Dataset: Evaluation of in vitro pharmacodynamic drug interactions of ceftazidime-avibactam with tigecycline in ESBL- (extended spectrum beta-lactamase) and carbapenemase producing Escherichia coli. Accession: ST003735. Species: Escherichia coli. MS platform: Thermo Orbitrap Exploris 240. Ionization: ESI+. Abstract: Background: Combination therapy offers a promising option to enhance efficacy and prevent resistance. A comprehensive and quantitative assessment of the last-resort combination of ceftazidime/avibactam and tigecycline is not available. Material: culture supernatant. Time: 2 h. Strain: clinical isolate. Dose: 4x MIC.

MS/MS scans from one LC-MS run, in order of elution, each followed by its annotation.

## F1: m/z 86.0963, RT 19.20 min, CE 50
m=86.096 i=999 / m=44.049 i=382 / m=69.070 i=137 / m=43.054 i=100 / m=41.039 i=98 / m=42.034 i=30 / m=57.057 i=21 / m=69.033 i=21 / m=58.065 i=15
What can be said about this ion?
Ion formula C5H12N+; adduct and structure open. Possibly formed in the source. Confidence 1.00.
Peaks:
41.039 C3H5+ (loss of C2H7N)
42.034 C2H4N+ (loss of C3H8)
43.054 C3H7+ (loss of C2H5N)
44.049 C2H6N+ (loss of C3H6)
58.065 C3H8N+ (loss of C2H4)
69.070 C5H9+ (loss of NH3)
86.096 precursor

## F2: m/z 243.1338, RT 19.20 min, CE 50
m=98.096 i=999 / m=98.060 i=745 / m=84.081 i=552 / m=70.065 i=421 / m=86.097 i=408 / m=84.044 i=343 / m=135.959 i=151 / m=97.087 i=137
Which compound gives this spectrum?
Ion formula C11H19N2O4+; adduct and structure open. Confidence 0.99.
Peaks:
70.065 C4H8N+
84.044 C4H6NO+
84.081 C5H10N+
86.097 C5H12N+
98.060 C5H8NO+
98.096 C6H12N+

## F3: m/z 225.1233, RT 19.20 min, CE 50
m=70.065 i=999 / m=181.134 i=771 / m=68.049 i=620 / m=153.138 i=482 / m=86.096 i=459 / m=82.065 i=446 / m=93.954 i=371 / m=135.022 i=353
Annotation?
C11H17N2O3+; most likely C11H16N2O3 as [M+H]+. No structure assigned. Confidence 0.79.
Peaks:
68.049 C4H6N+
70.065 C4H8N+
82.065 C5H8N+
86.096 C5H12N+
153.138 C9H17N2+ (loss of C2O3)
181.134 C10H17N2O+ (loss of CO2)

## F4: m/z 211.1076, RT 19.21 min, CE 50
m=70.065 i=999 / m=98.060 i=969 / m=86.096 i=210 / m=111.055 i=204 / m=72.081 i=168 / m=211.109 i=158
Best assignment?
Ion formula C10H15N2O3+; adduct and structure open. Confidence 0.99.
Peaks:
70.065 C4H8N+
72.081 C4H10N+
86.096 C5H12N+
98.060 C5H8NO+
111.055 C5H7N2O+
211.109 precursor
Possible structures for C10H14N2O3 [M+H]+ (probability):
Cyclic-Pro-hyp, O=C1C2CC(O)CN2C(=O)C2CCCN12: 11%
something else: 89%

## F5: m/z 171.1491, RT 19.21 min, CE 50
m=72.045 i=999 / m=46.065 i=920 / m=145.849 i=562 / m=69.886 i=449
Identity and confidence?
C9H19N2O+; most likely C9H18N2O as [M+H]+. No structure assigned. Confidence 0.91.
Peaks:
46.065 C2H8N+
72.045 C3H6NO+ (loss of C6H13N)

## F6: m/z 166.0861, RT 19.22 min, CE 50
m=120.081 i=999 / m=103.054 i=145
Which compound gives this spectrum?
Level 2: Phenylalanine | C9H11NO2 | [M+H]+ | NC(Cc1ccccc1)C(=O)O. (Organic acids and derivatives > Carboxylic acids and derivatives).
Peaks:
103.054 C8H7+ (loss of CH5NO2)
120.081 C8H10N+ (loss of CH2O2)

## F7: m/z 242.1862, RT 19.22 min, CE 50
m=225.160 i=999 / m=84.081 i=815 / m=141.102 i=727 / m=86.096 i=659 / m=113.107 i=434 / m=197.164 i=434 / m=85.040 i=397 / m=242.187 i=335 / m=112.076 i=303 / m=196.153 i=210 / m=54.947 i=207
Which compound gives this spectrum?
Ion formula C12H24N3O2+; adduct and structure open. Confidence 0.98.
Peaks:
84.081 C5H10N+
85.040 C3H5N2O+
86.096 C5H12N+
112.076 C6H10NO+
113.107 C6H13N2+
141.102 C7H13N2O+
197.164 C11H21N2O+ (loss of CH3NO)
225.160 C12H21N2O2+ (loss of NH3)
242.187 precursor

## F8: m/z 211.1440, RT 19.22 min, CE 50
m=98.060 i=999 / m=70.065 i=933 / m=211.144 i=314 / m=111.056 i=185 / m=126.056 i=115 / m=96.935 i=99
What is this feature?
Ion formula C11H19N2O2+; adduct and structure open. Class: Carboxylic acids and derivatives. Confidence 1.00.
Peaks:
70.065 C4H8N+
98.060 C5H8NO+
111.056 C5H7N2O+
211.144 precursor

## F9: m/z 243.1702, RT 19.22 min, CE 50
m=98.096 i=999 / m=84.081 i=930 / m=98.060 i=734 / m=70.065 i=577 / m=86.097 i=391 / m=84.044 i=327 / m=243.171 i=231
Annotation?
Ion formula C12H23N2O3+; adduct and structure open. Confidence 0.96.
Peaks:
70.065 C4H8N+
84.044 C4H6NO+
84.081 C5H10N+
86.097 C5H12N+
98.060 C5H8NO+
98.096 C6H12N+
243.171 precursor

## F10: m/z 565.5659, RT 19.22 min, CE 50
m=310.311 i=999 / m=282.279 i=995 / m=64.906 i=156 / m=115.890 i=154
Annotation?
Ion formula C36H73N2O2+; adduct and structure open. Confidence 0.93.
Peaks:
282.279 C18H36NO+
310.311 C20H40NO+
Possible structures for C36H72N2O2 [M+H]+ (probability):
N-[2-(hexadecanoylamino)ethyl]octadecanamide, CCCCCCCCCCCCCCCCCC(=O)NCCNC(=O)CCCCCCCCCCCCCCC: 37%
N-[4-(hexadecanoylamino)butyl]hexadecanamide, CCCCCCCCCCCCCCCC(=O)NCCCCNC(=O)CCCCCCCCCCCCCCC: 5%
something else: 58%

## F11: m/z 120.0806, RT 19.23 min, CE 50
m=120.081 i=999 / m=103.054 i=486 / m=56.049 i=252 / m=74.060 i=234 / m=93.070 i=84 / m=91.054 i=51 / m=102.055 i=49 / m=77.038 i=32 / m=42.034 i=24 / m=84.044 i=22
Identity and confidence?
Ion formula C8H10N+; adduct and structure open. Possibly formed in the source. Confidence 1.00.
Peaks:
42.034 C2H4N+ (loss of C6H6)
56.049 C3H6N+ (loss of C5H4)
77.038 C6H5+ (loss of C2H5N)
91.054 C7H7+ (loss of CH3N)
93.070 C7H9+ (loss of HCN)
103.054 C8H7+ (loss of NH3)
120.081 precursor

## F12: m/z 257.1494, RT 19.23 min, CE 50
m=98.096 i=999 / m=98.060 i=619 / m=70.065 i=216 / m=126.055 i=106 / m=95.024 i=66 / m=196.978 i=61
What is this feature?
C12H21N2O4+; most likely C12H20N2O4 as [M+H]+. No structure assigned. Class: Carboxylic acids and derivatives. Confidence 0.75.
Peaks:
70.065 C4H8N+
95.024 C4H3N2O+
98.060 C5H8NO+
98.096 C6H12N+
126.055 C6H8NO2+
Possible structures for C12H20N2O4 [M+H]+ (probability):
CCC(C)C(NC(=O)CN1CCCC1=O)C(=O)O: 10%
CC(C)CC(NC(=O)C1CCCN1C=O)C(=O)O (in silico): 6%
CCC(C)C(NC(=O)C1CCCN1C=O)C(=O)O (in silico): 5%
CC(C)CC(NC(=O)CN1CCCC1=O)C(=O)O: 3%
something else: 76%

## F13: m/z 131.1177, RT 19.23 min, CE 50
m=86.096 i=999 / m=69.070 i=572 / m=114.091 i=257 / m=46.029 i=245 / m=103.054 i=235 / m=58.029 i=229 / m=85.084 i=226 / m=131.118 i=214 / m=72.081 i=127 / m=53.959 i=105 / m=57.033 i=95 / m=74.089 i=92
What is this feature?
C6H15N2O+; most likely C6H14N2O as [M+H]+. No structure assigned. Class: Carboxylic acids and derivatives. Confidence 0.97.
Peaks:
46.029 CH4NO+ (loss of C5H11N)
57.033 C3H5O+ (loss of C3H10N2)
58.029 C2H4NO+ (loss of C4H11N)
69.070 C5H9+ (loss of CH6N2O)
72.081 C4H10N+ (loss of C2H5NO)
86.096 C5H12N+ (loss of CH3NO)
114.091 C6H12NO+ (loss of NH3)
131.118 precursor
Possible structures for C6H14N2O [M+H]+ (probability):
N-(5-aminopentyl)formamide, NCCCCCNC=O: 45%
something else: 55%

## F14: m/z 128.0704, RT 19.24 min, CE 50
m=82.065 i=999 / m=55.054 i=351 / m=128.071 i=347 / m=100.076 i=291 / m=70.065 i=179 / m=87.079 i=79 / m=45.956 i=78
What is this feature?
Ion formula C6H10NO2+; adduct and structure open. Confidence 1.00.
Peaks:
55.054 C4H7+ (loss of C2H3NO2)
70.065 C4H8N+ (loss of C2H2O2)
82.065 C5H8N+ (loss of CH2O2)
100.076 C5H10NO+ (loss of CO)
128.071 precursor

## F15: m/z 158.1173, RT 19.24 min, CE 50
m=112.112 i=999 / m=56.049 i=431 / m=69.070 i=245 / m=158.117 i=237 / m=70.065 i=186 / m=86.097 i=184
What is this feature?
C8H16NO2+; most likely C8H15NO2 as [M+H]+. No structure assigned. Class: Carboxylic acids and derivatives. Confidence 0.86.
Peaks:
56.049 C3H6N+
69.070 C5H9+ (loss of C3H7NO2)
70.065 C4H8N+ (loss of C4H8O2)
86.097 C5H12N+ (loss of C3H4O2)
112.112 C7H14N+ (loss of CH2O2)
158.117 precursor
Possible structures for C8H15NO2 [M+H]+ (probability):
2-(ethenylamino)-4-methylpentanoic acid, C=CNC(CC(C)C)C(=O)O: 19%
2-methyl-4-(2-methylpropyl)-1,3-oxazolidin-5-one, CC(C)CC1NC(C)OC1=O: 9%
2-(pentylideneamino)propanoic acid, CCCCC=NC(C)C(=O)O: 6%
C=CNC(C(=O)O)C(C)CC (in silico): 5%
something else: 61%

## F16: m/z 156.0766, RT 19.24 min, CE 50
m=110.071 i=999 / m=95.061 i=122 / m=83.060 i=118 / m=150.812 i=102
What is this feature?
C6H9N3O2, seen as [M+H]+; assigned to histidine, NC(Cc1c[nH]cn1)C(=O)O. Class: Carboxylic acids and derivatives. Confidence 0.94.
Peaks:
83.060 C4H7N2+ (loss of C2H3NO2)
95.061 C5H7N2+ (loss of CH3NO2)
110.071 C5H8N3+ histidine immonium
Possible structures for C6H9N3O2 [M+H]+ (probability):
histidine, NC(Cc1c[nH]cn1)C(=O)O: 94%
something else: 6%

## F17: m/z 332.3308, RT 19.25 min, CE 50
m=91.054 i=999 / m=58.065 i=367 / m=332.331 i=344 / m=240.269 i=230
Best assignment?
[M]+ of C23H42N: Benzyl-dimethyl-tetradecylammonium, CCCCCCCCCCCCCC[N+](C)(C)Cc1ccccc1, or an isomer much like it. Class: Benzene and substituted derivatives. Confidence 0.97.
Peaks:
58.065 C3H8N+
91.054 C7H7+
240.269 C16H34N+ (loss of C7H8)
332.331 precursor
Possible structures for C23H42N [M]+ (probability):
Benzyl-dimethyl-tetradecylammonium, CCCCCCCCCCCCCC[N+](C)(C)Cc1ccccc1: 97%
something else: 3%

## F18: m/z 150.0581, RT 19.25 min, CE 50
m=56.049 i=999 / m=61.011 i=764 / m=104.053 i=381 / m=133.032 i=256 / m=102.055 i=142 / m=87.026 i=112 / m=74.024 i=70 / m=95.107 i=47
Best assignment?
[M+H]+, C5H11NO2S, CSCCC(N)C(=O)O, Methionine [level 2] Regioisomers cannot be ruled out by MS2. Compound class: Carboxylic acids and derivatives.
Peaks:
56.049 C3H6N+ (loss of C2H6O2S)
61.011 C2H5S+ (loss of C3H7NO2)
74.024 C2H4NO2+ (loss of C3H8S)
87.026 C4H7S+ (loss of CH5NO2)
102.055 C4H8NO2+ (loss of CH4S)
104.053 C4H10NS+ (loss of CH2O2)
133.032 C5H9O2S+ (loss of NH3)

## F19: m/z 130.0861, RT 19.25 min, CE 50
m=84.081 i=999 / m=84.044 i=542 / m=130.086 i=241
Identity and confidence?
Ion formula C6H12NO2+; adduct and structure open. Class: Carboxylic acids and derivatives. Confidence 1.00.
Peaks:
84.044 C4H6NO+ (loss of C2H6O)
84.081 C5H10N+ (loss of CH2O2)
130.086 precursor

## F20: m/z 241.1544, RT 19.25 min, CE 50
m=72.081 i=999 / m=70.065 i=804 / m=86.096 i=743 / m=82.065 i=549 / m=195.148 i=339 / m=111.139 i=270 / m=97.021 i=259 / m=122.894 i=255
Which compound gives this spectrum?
Ion formula C12H21N2O3+; adduct and structure open. Class: Carboxylic acids and derivatives. Confidence 1.00.
Peaks:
70.065 C4H8N+
72.081 C4H10N+
82.065 C5H8N+
86.096 C5H12N+
195.148 C11H19N2O+ (loss of CH2O2)

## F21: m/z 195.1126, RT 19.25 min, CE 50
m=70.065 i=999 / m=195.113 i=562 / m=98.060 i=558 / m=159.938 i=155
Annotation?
Ion formula C10H15N2O2+; adduct and structure open. Confidence 0.99.
Peaks:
70.065 C4H8N+
98.060 C5H8NO+ (loss of C5H7NO)
195.113 precursor

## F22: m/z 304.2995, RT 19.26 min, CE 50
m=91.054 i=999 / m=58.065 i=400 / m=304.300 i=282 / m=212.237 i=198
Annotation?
Ion formula C21H38N+; adduct and structure open. Class: Benzene and substituted derivatives. Confidence 1.00.
Peaks:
58.065 C3H8N+
91.054 C7H7+
212.237 C14H30N+ (loss of C7H8)
304.300 precursor

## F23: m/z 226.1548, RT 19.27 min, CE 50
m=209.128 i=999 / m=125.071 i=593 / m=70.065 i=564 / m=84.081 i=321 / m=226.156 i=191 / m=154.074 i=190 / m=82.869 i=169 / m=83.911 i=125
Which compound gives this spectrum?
C11H20N3O2+; most likely C11H19N3O2 as [M+H]+. No structure assigned. Class: Carboxylic acids and derivatives. Confidence 0.81.
Peaks:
70.065 C4H8N+
84.081 C5H10N+
125.071 C6H9N2O+
154.074 C7H10N2O2+•
209.128 C11H17N2O2+ (loss of NH3)
226.156 precursor
Possible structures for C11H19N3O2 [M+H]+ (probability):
NCCCCC1NC(=O)C2CCCN2C1=O: 30%
something else: 70%

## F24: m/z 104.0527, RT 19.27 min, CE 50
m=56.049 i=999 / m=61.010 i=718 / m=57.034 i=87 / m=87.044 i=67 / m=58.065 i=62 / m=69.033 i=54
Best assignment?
Ion formula C4H10NS+; adduct and structure open. Possibly formed in the source. Confidence 1.00.
Peaks:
56.049 C3H6N+ (loss of CH4S)
58.065 C3H8N+ (loss of CH2S)
61.010 C2H5S+ (loss of C2H5N)

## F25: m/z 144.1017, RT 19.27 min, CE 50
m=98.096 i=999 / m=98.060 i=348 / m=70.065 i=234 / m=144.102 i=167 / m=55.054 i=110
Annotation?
Ion formula C7H14NO2+; adduct and structure open. Class: Carboxylic acids and derivatives. Confidence 1.00.
Peaks:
55.054 C4H7+ (loss of C3H7NO2)
70.065 C4H8N+ (loss of C3H6O2)
98.060 C5H8NO+ (loss of C2H6O)
98.096 C6H12N+ (loss of CH2O2)
144.102 precursor

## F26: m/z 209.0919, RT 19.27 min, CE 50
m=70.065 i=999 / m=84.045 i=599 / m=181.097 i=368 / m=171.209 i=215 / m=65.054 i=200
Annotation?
Ion formula C10H13N2O3+; adduct and structure open. Class: Carboxylic acids and derivatives. Confidence 0.98.
Peaks:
70.065 C4H8N+
84.045 C4H6NO+
181.097 C9H13N2O2+ (loss of CO)
Possible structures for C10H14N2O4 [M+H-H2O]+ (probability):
PyroGlu-Pro, O=C1CCC(C(=O)N2CCCC2C(=O)O)N1: 15%
something else: 85%

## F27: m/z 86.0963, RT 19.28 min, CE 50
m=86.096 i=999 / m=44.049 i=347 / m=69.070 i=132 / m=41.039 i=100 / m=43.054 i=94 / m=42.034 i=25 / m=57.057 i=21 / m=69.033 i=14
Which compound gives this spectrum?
Ion formula C5H12N+; adduct and structure open. Possibly formed in the source. Confidence 1.00.
Peaks:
41.039 C3H5+ (loss of C2H7N)
42.034 C2H4N+ (loss of C3H8)
43.054 C3H7+ (loss of C2H5N)
44.049 C2H6N+ (loss of C3H6)
69.070 C5H9+ (loss of NH3)
86.096 precursor

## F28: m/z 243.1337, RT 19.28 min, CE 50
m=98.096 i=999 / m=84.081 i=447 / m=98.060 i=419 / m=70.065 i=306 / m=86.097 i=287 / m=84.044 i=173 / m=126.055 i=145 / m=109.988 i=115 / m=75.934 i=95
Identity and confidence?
Ion formula C11H19N2O4+; adduct and structure open. Confidence 0.99.
Peaks:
70.065 C4H8N+
84.044 C4H6NO+
84.081 C5H10N+
86.097 C5H12N+
98.060 C5H8NO+
98.096 C6H12N+
109.988 C4NO3+
126.055 C6H8NO2+

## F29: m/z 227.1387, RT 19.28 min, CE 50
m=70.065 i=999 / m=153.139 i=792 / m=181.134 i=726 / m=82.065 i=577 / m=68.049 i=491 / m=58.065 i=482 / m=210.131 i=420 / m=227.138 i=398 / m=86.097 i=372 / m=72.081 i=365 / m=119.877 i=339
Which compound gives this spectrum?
C11H19N2O3+; most likely C11H18N2O3 as [M+H]+. No structure assigned. Class: Carboxylic acids and derivatives. Confidence 0.97.
Peaks:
58.065 C3H8N+
68.049 C4H6N+
70.065 C4H8N+
72.081 C4H10N+
82.065 C5H8N+
86.097 C5H12N+
153.139 C9H17N2+ (loss of C2H2O3)
181.134 C10H17N2O+ (loss of CH2O2)
227.138 precursor
Possible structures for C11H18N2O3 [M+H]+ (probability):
cyclo(L-Leu-L-4-Hyp), CC(C)CC1NC(=O)C2CC(O)CN2C1=O: 12%
CC(C)CC1NC(=O)C2C(O)CCN2C1=O: 10%
CCC(C)C1NC(=O)C2C(O)CCN2C1=O: 7%
CCC(C)C1NC(=O)C2CCC(O)N2C1=O: 4%
Staphyloamide A, CCC(C)C1NC(=O)C2(O)CCCN2C1=O: 4%
something else: 63%

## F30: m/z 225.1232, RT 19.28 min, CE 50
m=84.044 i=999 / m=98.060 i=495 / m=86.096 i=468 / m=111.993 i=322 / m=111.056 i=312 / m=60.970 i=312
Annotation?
Ion formula C11H17N2O3+; adduct and structure open. Confidence 0.99.
Peaks:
84.044 C4H6NO+
86.096 C5H12N+
98.060 C5H8NO+
111.056 C5H7N2O+

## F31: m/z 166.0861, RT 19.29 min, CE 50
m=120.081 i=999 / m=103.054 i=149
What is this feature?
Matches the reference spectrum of Phenylalanine. Formula C9H11NO2, ion [M+H]+, structure NC(Cc1ccccc1)C(=O)O. Regioisomers cannot be ruled out by MS2. Belongs to Carboxylic acids and derivatives.
Peaks:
103.054 C8H7+ (loss of CH5NO2)
120.081 C8H10N+ (loss of CH2O2)

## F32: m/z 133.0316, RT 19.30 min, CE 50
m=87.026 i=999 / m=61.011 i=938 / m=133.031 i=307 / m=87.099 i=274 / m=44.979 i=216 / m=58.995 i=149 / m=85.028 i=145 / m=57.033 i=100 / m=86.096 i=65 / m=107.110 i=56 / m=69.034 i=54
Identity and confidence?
Ion formula C5H9O2S+; adduct and structure open. Confidence 1.00.
Peaks:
44.979 CHS+ (loss of C4H8O2)
57.033 C3H5O+ (loss of C2H4OS)
58.995 C2H3S+ (loss of C3H6O2)
61.011 C2H5S+ (loss of C3H4O2)
69.034 C4H5O+ (loss of CH4OS)
85.028 C4H5O2+ (loss of CH4S)
87.026 C4H7S+ (loss of CH2O2)
133.031 precursor

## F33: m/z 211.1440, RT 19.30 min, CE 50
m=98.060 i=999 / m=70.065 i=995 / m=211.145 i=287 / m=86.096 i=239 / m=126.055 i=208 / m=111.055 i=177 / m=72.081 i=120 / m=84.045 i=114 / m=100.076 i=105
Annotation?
Ion formula C11H19N2O2+; adduct and structure open. Class: Carboxylic acids and derivatives. Confidence 1.00.
Peaks:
70.065 C4H8N+
72.081 C4H10N+
84.045 C4H6NO+
86.096 C5H12N+
98.060 C5H8NO+
100.076 C5H10NO+
111.055 C5H7N2O+
126.055 C6H8NO2+ (loss of C5H11N)
211.145 precursor
